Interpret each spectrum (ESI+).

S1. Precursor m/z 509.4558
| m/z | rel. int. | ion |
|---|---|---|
| 255.2318 | 100 | C16H31O2+ |
| 237.2208 | 98 | C16H29O+ |
| 219.2099 | 22 | C16H27+ |
| 256.2338 | 17 |  |
| 238.2242 | 12 |  |
| 473.4347 | 9 | C32H57O2+ loss of 2 H2O |
| 135.1180 | 8 | C10H15+ |
| 220.2175 | 7 |  |
| 149.1320 | 7 | C11H17+ |
| 491.4412 | 6 |  |
| 163.1492 | 6 | C12H19+ |
| 507.3326 | 6 |  |
| 123.1184 | 6 |  |
| 465.3329 | 5 |  |
| 492.4506 | 5 |  |
| 115.0748 | 5 | C6H11O2+ |
| 125.0973 | 4 |  |
| 474.4413 | 3 |  |
| 111.0806 | 3 |  |
| 121.1003 | 3 |  |
| 181.1584 | 3 |  |
| 199.1662 | 3 |  |
| 466.3362 | 3 |  |
| 257.2325 | 3 |  |
| 136.1207 | 3 |  |
-> Composition C32H61O4+; not identified further. Estimated probability 1.00. RT 7.2 min.

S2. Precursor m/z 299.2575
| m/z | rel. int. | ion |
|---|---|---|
| 237.2204 | 100 | C16H29O+ loss of C2H6O2 |
| 299.2589 | 80 | C18H35O3+ (precursor) |
| 219.2107 | 42 | C16H27+ loss of C2H8O3 |
| 271.2263 | 35 | C16H31O3+ loss of C2H4 |
| 167.1474 | 18 |  |
| 121.1031 | 17 |  |
| 137.1342 | 17 |  |
| 207.2193 | 16 |  |
| 251.2367 | 15 | C17H31O+ loss of CH4O2 |
| 141.1249 | 14 |  |
| 109.1024 | 14 | C8H13+ |
| 213.1802 | 14 |  |
| 283.2605 | 13 |  |
| 97.1031 | 13 |  |
| 253.2176 | 12 | C16H29O2+ loss of C2H6O |
| 163.1458 | 12 |  |
| 281.2510 | 12 |  |
| 93.0722 | 11 |  |
| 85.1002 | 10 | C6H13+ |
| 297.2779 | 10 |  |
| 165.1336 | 10 |  |
| 272.2249 | 9 |  |
| 253.2547 | 9 |  |
| 110.1046 | 8 |  |
| 238.2226 | 8 |  |
| 97.0622 | 8 |  |
| 125.1356 | 8 |  |
| 127.1110 | 7 | C8H15O+ |
| 157.1183 | 7 |  |
| 251.2046 | 7 |  |
| 258.2502 | 7 |  |
| 201.1821 | 6 |  |
| 217.1917 | 6 |  |
| 231.2066 | 6 |  |
| 151.1493 | 6 | C11H19+ |
| 197.1502 | 6 |  |
-> Composition C18H35O3+; not identified further. Estimated probability 0.99. RT 7.3 min.

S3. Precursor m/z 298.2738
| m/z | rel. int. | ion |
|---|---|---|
| 257.2468 | 100 | C16H33O2+ loss of C2H3N |
| 239.2376 | 43 | C16H31O+ loss of C2H5NO |
| 258.2512 | 16 |  |
| 275.2593 | 11 |  |
| 240.2407 | 6 |  |
| 95.0856 | 5 | C7H11+ |
| 103.0756 | 5 | C5H11O2+ |
| 276.2627 | 4 |  |
| 97.0988 | 3 |  |
-> Composition C18H36NO2+; not identified further. Estimated probability 0.95. RT 7.6 min.

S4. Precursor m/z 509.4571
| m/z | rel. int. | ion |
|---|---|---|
| 255.2319 | 100 | C16H31O2+ |
| 237.2213 | 52 | C16H29O+ |
| 219.2099 | 23 | C16H27+ |
| 256.2349 | 22 |  |
| 238.2264 | 7 |  |
| 507.3252 | 5 |  |
| 269.2456 | 5 | C17H33O2+ |
| 181.1582 | 4 | C12H21O+ |
| 171.1376 | 4 | C10H19O2+ |
| 185.1512 | 3 |  |
-> Composition C32H61O4+; not identified further. Estimated probability 1.00. RT 7.2 min.

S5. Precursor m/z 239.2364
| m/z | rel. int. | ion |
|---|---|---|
| 95.0850 | 100 | C7H11+ |
| 239.2377 | 54 | C16H31O+ (precursor) |
| 209.1893 | 39 | C14H25O+ loss of C2H6 |
| 109.1033 | 22 |  |
| 123.1209 | 21 |  |
| 179.1757 | 21 |  |
| 191.1831 | 19 |  |
| 141.1625 | 17 | C10H21+ loss of C6H10O |
-> Composition C16H31O+; not identified further. Estimated probability 0.95. RT 7.7 min.

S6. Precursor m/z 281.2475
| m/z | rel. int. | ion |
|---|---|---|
| 263.2359 | 100 | C18H31O+ loss of H2O |
| 245.2279 | 72 | C18H29+ loss of 2 H2O |
| 281.2453 | 32 | C18H33O2+ (precursor) |
| 193.1553 | 17 |  |
| 125.1375 | 16 |  |
| 95.0861 | 15 | C7H11+ |
| 179.1388 | 15 |  |
| 111.1146 | 15 |  |
| 97.0997 | 15 |  |
| 161.1350 | 13 |  |
| 175.1469 | 12 |  |
| 264.2447 | 12 |  |
| 207.1750 | 11 | C14H23O+ loss of C4H10O |
| 165.1653 | 10 |  |
| 185.1552 | 10 |  |
| 211.1671 | 9 |  |
| 126.1350 | 8 |  |
| 189.1599 | 8 |  |
| 123.1154 | 8 | C9H15+ |
| 149.1329 | 8 | C11H17+ |
| 129.0944 | 8 |  |
| 179.1829 | 7 |  |
| 235.2139 | 7 |  |
| 167.1446 | 7 |  |
| 135.1187 | 6 |  |
| 247.2327 | 6 |  |
| 249.2220 | 6 | C17H29O+ loss of CH4O |
| 171.1346 | 6 |  |
| 119.0839 | 6 |  |
| 163.1448 | 6 |  |
| 107.0835 | 6 |  |
| 158.1272 | 6 |  |
| 217.1911 | 5 |  |
| 177.1645 | 5 | C13H21+ |
| 99.0801 | 5 | C6H11O+ |
| 97.0614 | 5 |  |
-> Composition C18H33O2+; not identified further. Estimated probability 1.00. RT 7.4 min.

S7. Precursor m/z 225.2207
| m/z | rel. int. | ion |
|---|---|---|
| 95.0852 | 100 | C7H11+ |
| 109.1007 | 53 | C8H13+ |
| 85.1011 | 42 | C6H13+ |
| 225.2198 | 37 | C15H29O+ (precursor) |
| 123.1180 | 23 | C9H15+ |
| 83.0835 | 21 |  |
| 96.0888 | 20 |  |
| 81.0703 | 14 | C6H9+ |
| 97.1007 | 10 | C7H13+ |
| 151.1514 | 8 |  |
| 137.0947 | 7 |  |
| 165.1626 | 6 | C12H21+ loss of C3H8O |
| 125.1334 | 6 | C9H17+ |
| 85.0641 | 6 | C5H9O+ |
| 99.0751 | 6 |  |
| 86.1064 | 6 |  |
| 199.1693 | 5 |  |
| 113.1309 | 5 |  |
| 124.1193 | 5 |  |
| 209.1501 | 4 |  |
| 96.1342 | 4 |  |
| 163.1453 | 4 |  |
| 153.0896 | 4 |  |
| 191.1428 | 4 |  |
| 200.9621 | 3 |  |
-> Composition C15H29O+; not identified further. Estimated probability 1.00. RT 7.3 min.

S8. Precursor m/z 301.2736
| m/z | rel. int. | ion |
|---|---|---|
| 283.2614 | 100 | C18H35O2+ loss of H2O |
| 237.2199 | 45 | C16H29O+ loss of C2H8O2 |
| 267.2294 | 28 |  |
| 284.2653 | 22 |  |
| 238.2234 | 21 |  |
| 271.2275 | 21 | C16H31O3+ loss of C2H6 |
| 268.2359 | 19 |  |
| 219.2114 | 18 | C16H27+ loss of C2H10O3 |
| 97.1026 | 12 |  |
| 213.1829 | 11 |  |
| 199.1692 | 11 | C12H23O2+ |
| 265.2543 | 11 | C18H33O+ loss of 2 H2O |
| 299.2626 | 11 |  |
| 121.1033 | 10 |  |
| 253.2257 | 9 |  |
| 247.2443 | 8 |  |
| 253.2082 | 7 |  |
| 217.1906 | 7 |  |
| 97.0642 | 7 | C6H9O+ |
| 177.1689 | 6 |  |
| 254.2155 | 6 |  |
| 137.1334 | 6 | C10H17+ |
| 135.1200 | 5 |  |
| 249.2269 | 5 |  |
| 99.0786 | 5 |  |
| 165.0752 | 5 |  |
| 299.1997 | 5 |  |
| 143.1043 | 4 |  |
| 165.1294 | 4 |  |
| 269.2333 | 4 |  |
| 139.1122 | 4 | C9H15O+ |
| 81.0696 | 4 |  |
| 127.1489 | 4 |  |
| 265.1853 | 4 |  |
| 153.1242 | 4 |  |
| 209.1814 | 4 |  |
-> Composition C18H37O3+; not identified further. Estimated probability 0.99. RT 7.2 min.
Candidates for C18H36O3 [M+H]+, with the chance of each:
0.05 10(S)-Hydroxyoctadecanoic acid, CCCCCCCCC(O)CCCCCCCCC(=O)O
0.05 16-hydroxy stearic acid, CCC(O)CCCCCCCCCCCCCCC(=O)O
0.03 8-hydroxyoctadecanoic acid, CCCCCCCCCCC(O)CCCCCCC(=O)O
0.87 other

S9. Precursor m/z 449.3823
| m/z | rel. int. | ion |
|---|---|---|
| 449.3810 | 100 | C25H53O6+ (precursor) |
| 239.1479 | 71 | C10H23O6+ |
| 133.0865 | 30 |  |
| 89.0590 | 20 |  |
| 299.2930 | 12 | C19H39O2+ |
| 177.1108 | 11 |  |
| 134.0904 | 5 |  |
| 211.2402 | 5 | C15H31+ |
| 240.1526 | 5 |  |
| 113.1326 | 5 | C8H17+ |
| 151.0925 | 4 |  |
| 343.3176 | 3 | C21H43O3+ |
| 127.1480 | 3 | C9H19+ |
| 447.3084 | 3 |  |
| 117.0934 | 3 |  |
| 178.1152 | 2 |  |
| 107.0751 | 2 |  |
-> Composition C25H53O6+; not identified further. Estimated probability 0.99. RT 7.7 min.

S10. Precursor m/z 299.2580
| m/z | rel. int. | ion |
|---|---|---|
| 271.2269 | 100 | C16H31O3+ loss of C2H4 |
| 283.2626 | 60 |  |
| 237.2203 | 38 | C16H29O+ loss of C2H6O2 |
| 299.2575 | 32 | C18H35O3+ (precursor) |
| 267.2332 | 21 | C17H31O2+ loss of CH4O |
| 97.1010 | 14 | C7H13+ |
| 219.2107 | 13 | C16H27+ loss of C2H8O3 |
| 272.2296 | 13 |  |
| 238.2216 | 9 |  |
| 256.2337 | 9 |  |
| 111.1163 | 9 | C8H15+ |
| 253.2141 | 8 | C16H29O2+ loss of C2H6O |
| 109.0991 | 8 |  |
| 97.0642 | 7 | C6H9O+ |
| 137.0970 | 7 | C9H13O+ |
| 285.2445 | 6 | C17H33O3+ loss of CH2 |
| 95.0862 | 6 | C7H11+ |
| 171.1409 | 6 |  |
| 225.2198 | 5 | C15H29O+ loss of C3H6O2 |
| 93.0686 | 5 | C7H9+ |
| 149.1325 | 5 | C11H17+ |
| 255.2304 | 5 | C16H31O2+ loss of C2H4O |
| 239.2342 | 5 |  |
| 121.1015 | 5 | C9H13+ |
| 297.2830 | 5 |  |
| 217.1968 | 4 |  |
| 135.1155 | 4 | C10H15+ |
| 143.1097 | 4 |  |
| 177.1617 | 4 |  |
| 221.2260 | 4 |  |
| 85.1006 | 4 |  |
| 151.1456 | 4 |  |
| 268.2361 | 4 |  |
| 249.2219 | 3 |  |
| 161.1309 | 3 |  |
| 137.1311 | 3 |  |
-> Composition C18H35O3+; not identified further. Estimated probability 0.98. RT 7.2 min.

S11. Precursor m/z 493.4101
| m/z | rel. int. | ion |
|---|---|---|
| 493.4093 | 100 | C27H57O7+ (precursor) |
| 283.1746 | 54 | C12H27O7+ |
| 133.0858 | 46 |  |
| 177.1119 | 32 |  |
| 299.2941 | 19 | C19H39O2+ |
| 89.0597 | 15 |  |
| 284.1763 | 14 |  |
| 343.3196 | 12 | C21H43O3+ |
| 195.1206 | 9 |  |
| 255.2713 | 7 |  |
| 239.1463 | 6 |  |
| 134.0903 | 6 |  |
| 221.1355 | 5 |  |
| 300.2960 | 5 |  |
| 211.2402 | 5 | C15H31+ |
| 405.3604 | 5 | C23H49O5+ loss of C4H8O2 |
| 491.3366 | 5 |  |
| 265.1629 | 5 | C12H25O6+ |
| 449.3792 | 4 |  |
| 85.1021 | 4 | C6H13+ |
| 141.1646 | 4 | C10H21+ |
| 155.1785 | 4 | C11H23+ |
| 111.1187 | 4 |  |
| 285.1810 | 3 |  |
| 99.1159 | 3 | C7H15+ |
| 109.0997 | 2 |  |
| 117.0930 | 2 |  |
| 125.1301 | 2 |  |
| 263.1996 | 2 | C17H27O2+ |
| 175.1026 | 2 |  |
| 212.2477 | 2 |  |
| 283.2591 | 2 |  |
| 178.1134 | 2 |  |
| 131.0711 | 2 |  |
| 207.1703 | 2 |  |
| 285.2638 | 2 |  |
-> Ion C27H57O7+, likely [M+H]+ of C27H56O7; structure open. Class: Organooxygen compounds. Estimated probability 0.99. RT 7.7 min.
Candidates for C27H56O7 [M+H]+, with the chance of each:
0.45 CCCCCCCCCCCCCCCOCCOCCOCCOCCOCCOCCO
0.04 CC(C)CCCC(C)CCCC(C)CCOCCOCCOCCOCCOCCOCCO
0.51 other

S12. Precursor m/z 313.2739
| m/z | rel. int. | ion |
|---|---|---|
| 267.2319 | 100 | C17H31O2+ loss of C2H6O |
| 313.2752 | 42 | C19H37O3+ (precursor) |
| 281.2477 | 29 | C18H33O2+ loss of CH4O |
| 268.2354 | 23 |  |
| 111.1177 | 13 | C8H15+ |
| 97.1004 | 13 | C7H13+ |
| 252.2406 | 11 |  |
| 285.2435 | 10 | C17H33O3+ loss of C2H4 |
| 149.0593 | 9 |  |
| 299.2608 | 9 |  |
| 193.1568 | 8 |  |
| 249.2274 | 8 |  |
| 171.1395 | 8 |  |
| 286.2491 | 8 |  |
| 231.2081 | 7 |  |
| 189.1670 | 7 |  |
| 95.0858 | 7 | C7H11+ |
| 251.2335 | 7 |  |
| 126.1009 | 7 |  |
| 270.2429 | 6 |  |
| 83.0864 | 6 | C6H11+ |
| 163.1509 | 6 |  |
| 207.1715 | 6 |  |
| 137.1340 | 5 |  |
| 297.2780 | 5 |  |
| 175.1533 | 5 |  |
| 157.1213 | 5 | C9H17O2+ |
| 147.1212 | 5 |  |
| 311.2825 | 5 |  |
| 139.1509 | 5 |  |
| 165.1277 | 5 | C11H17O+ |
| 161.1335 | 4 | C12H17+ |
| 109.1002 | 4 | C8H13+ |
| 282.2589 | 4 |  |
| 211.1679 | 4 | C13H23O2+ |
| 185.1507 | 4 |  |
-> Composition C19H37O3+; not identified further. Estimated probability 0.96. RT 7.5 min.

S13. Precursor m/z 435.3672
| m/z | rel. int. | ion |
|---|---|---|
| 435.3677 | 100 | C24H51O6+ (precursor) |
| 239.1492 | 71 | C10H23O6+ |
| 133.0858 | 41 |  |
| 177.1129 | 18 |  |
| 89.0608 | 11 |  |
| 285.2795 | 9 |  |
| 197.2243 | 8 |  |
| 240.1519 | 5 |  |
| 221.1417 | 5 |  |
| 151.0944 | 4 |  |
| 195.1207 | 3 |  |
| 329.3045 | 3 |  |
| 90.0641 | 3 |  |
| 433.3000 | 3 |  |
| 391.3483 | 2 |  |
-> Level 3: related to the [M+H]+ ion of Laureth-5, CCCCCCCCCCCCOCCOCCOCCOCCOCCO, with +C2H4 (+28.0313 Da). (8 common, 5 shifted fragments) Ion C24H51O6+, neutral C24H50O6. Most simply C2H4 more (chain two carbons longer, or two methyls), position undetermined. Treat the relationship as a lead only. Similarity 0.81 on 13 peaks. RT 7.4 min.

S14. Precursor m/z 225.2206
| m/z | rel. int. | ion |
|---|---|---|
| 95.0859 | 100 | C7H11+ |
| 109.1010 | 53 | C8H13+ |
| 225.2220 | 35 | C15H29O+ (precursor) |
| 85.0992 | 22 |  |
| 83.0866 | 21 | C6H11+ |
| 97.1010 | 19 | C7H13+ |
| 111.1130 | 18 |  |
| 123.1165 | 18 | C9H15+ |
| 137.1341 | 15 |  |
| 81.0691 | 11 | C6H9+ |
| 113.1353 | 9 |  |
| 110.1042 | 6 |  |
| 152.1594 | 6 |  |
| 127.1103 | 5 | C8H15O+ loss of C7H14 |
| 181.1673 | 5 |  |
| 183.1222 | 5 |  |
| 97.0658 | 5 | C6H9O+ |
| 207.1615 | 5 |  |
| 125.1333 | 5 | C9H17+ |
| 207.2090 | 4 | C15H27+ loss of H2O |
| 135.1178 | 4 |  |
| 96.0882 | 4 |  |
| 99.1136 | 4 |  |
| 151.1441 | 4 |  |
| 183.1596 | 4 |  |
| 127.1470 | 3 |  |
-> Composition C15H29O+; not identified further. Estimated probability 1.00. RT 7.3 min.

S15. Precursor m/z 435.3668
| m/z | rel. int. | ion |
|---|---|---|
| 435.3667 | 100 | C24H51O6+ (precursor) |
| 239.1483 | 70 | C10H23O6+ |
| 133.0857 | 30 |  |
| 89.0596 | 14 |  |
| 177.1129 | 10 |  |
| 285.2802 | 6 |  |
| 329.3023 | 4 |  |
| 241.2528 | 3 |  |
| 195.1229 | 3 | C8H19O5+ |
| 391.3357 | 3 |  |
| 198.2326 | 3 |  |
| 221.1398 | 3 |  |
| 141.1656 | 2 |  |
-> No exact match. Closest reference: Laureth-5, CCCCCCCCCCCCOCCOCCOCCOCCOCCO ([M+H]+ 407.3367), shifted by +28.0313 (+C2H4). (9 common, 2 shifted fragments) Formula C24H50O6, [M+H]+. The link is tentative. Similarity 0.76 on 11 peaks. RT 7.4 min.

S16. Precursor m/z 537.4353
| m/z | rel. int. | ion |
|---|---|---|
| 537.4351 | 100 | C29H61O8+ (precursor) |
| 133.0850 | 51 |  |
| 177.1123 | 38 |  |
| 327.2014 | 36 | C14H31O8+ |
| 299.2929 | 26 | C19H39O2+ |
| 89.0593 | 24 |  |
| 221.1382 | 16 |  |
| 343.3215 | 13 | C21H43O3+ |
| 283.1773 | 9 | C12H27O7+ |
| 328.2047 | 9 |  |
| 211.2433 | 6 | C15H31+ |
| 255.2665 | 6 | C17H35O+ |
| 535.4005 | 5 |  |
| 344.3191 | 5 |  |
| 97.0979 | 5 |  |
| 535.3605 | 5 |  |
| 535.3380 | 4 |  |
| 117.0906 | 4 | C6H13O2+ |
| 493.4081 | 4 | C27H57O7+ loss of C2H4O |
| 300.3040 | 4 |  |
| 371.0975 | 4 |  |
| 534.3837 | 3 |  |
| 83.0853 | 2 | C6H11+ |
| 405.3464 | 2 |  |
| 85.1047 | 2 |  |
| 195.1236 | 2 | C8H19O5+ |
| 141.1642 | 2 | C10H21+ |
| 309.1886 | 2 | C14H29O7+ |
| 239.1506 | 2 | C10H23O6+ |
| 175.1114 | 2 |  |
| 111.1151 | 2 |  |
| 117.1123 | 2 |  |
| 127.1524 | 2 |  |
| 256.2638 | 2 |  |
| 329.2077 | 2 |  |
| 283.2599 | 2 |  |
-> Ion C29H61O8+, likely [M+H]+ of C29H60O8; structure open. Estimated probability 0.96. RT 7.7 min.
Candidates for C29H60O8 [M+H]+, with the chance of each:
0.29 CCCCCCCCCCCCCCCOCCOCCOCCOCCOCCOCCOCCO
0.71 other

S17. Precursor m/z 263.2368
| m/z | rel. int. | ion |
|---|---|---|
| 263.2375 | 100 | C18H31O+ (precursor) |
| 245.2250 | 36 | C18H29+ loss of H2O |
| 97.0980 | 15 |  |
| 217.1974 | 12 |  |
| 155.1443 | 10 | C10H19O+ |
| 121.1015 | 9 | C9H13+ |
| 220.2119 | 7 |  |
| 246.2252 | 6 |  |
| 161.1322 | 5 | C12H17+ |
| 177.1585 | 3 |  |
| 165.1678 | 3 |  |
-> Composition C18H31O+; not identified further. Estimated probability 0.92. RT 7.5 min.
Candidates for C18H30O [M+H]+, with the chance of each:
0.08 C=CCC(O)C1C2CCC3C2C(C)(C)CCCC31C
0.05 CCCCC1=CCCC2(C)CCC3CC12OC3(C)C
0.87 other

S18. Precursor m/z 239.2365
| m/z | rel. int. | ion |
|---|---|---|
| 95.0849 | 100 | C7H11+ |
| 109.1009 | 51 | C8H13+ |
| 85.1004 | 39 | C6H13+ |
| 239.2361 | 38 | C16H31O+ (precursor) |
| 81.0707 | 24 | C6H9+ |
| 83.0864 | 22 | C6H11+ |
| 96.0886 | 19 |  |
| 123.1176 | 15 | C9H15+ |
| 97.0982 | 10 |  |
| 151.1449 | 9 |  |
| 99.1152 | 8 |  |
| 163.0800 | 6 |  |
| 79.0557 | 5 |  |
| 117.0871 | 5 |  |
| 165.1693 | 5 |  |
| 151.1092 | 4 |  |
| 85.0653 | 4 | C5H9O+ |
| 164.0745 | 4 |  |
| 180.1113 | 4 |  |
| 133.0983 | 4 |  |
| 127.1463 | 4 |  |
| 179.1822 | 4 |  |
| 111.0464 | 4 |  |
| 141.1523 | 4 |  |
| 137.1335 | 4 |  |
| 181.0879 | 3 |  |
-> Composition C16H31O+; not identified further. Estimated probability 1.00. RT 7.6 min.

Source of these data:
Organism or sample type: Homo sapiens
Instrument: maXis
Preparation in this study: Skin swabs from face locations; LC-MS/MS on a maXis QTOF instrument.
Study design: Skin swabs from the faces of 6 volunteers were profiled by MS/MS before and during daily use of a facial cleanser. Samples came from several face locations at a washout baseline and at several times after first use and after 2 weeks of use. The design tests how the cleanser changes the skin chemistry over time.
Treatment: Colgate facial cleanser
Material: facial skin swab
Time: day 1, 8 hours after first use
Data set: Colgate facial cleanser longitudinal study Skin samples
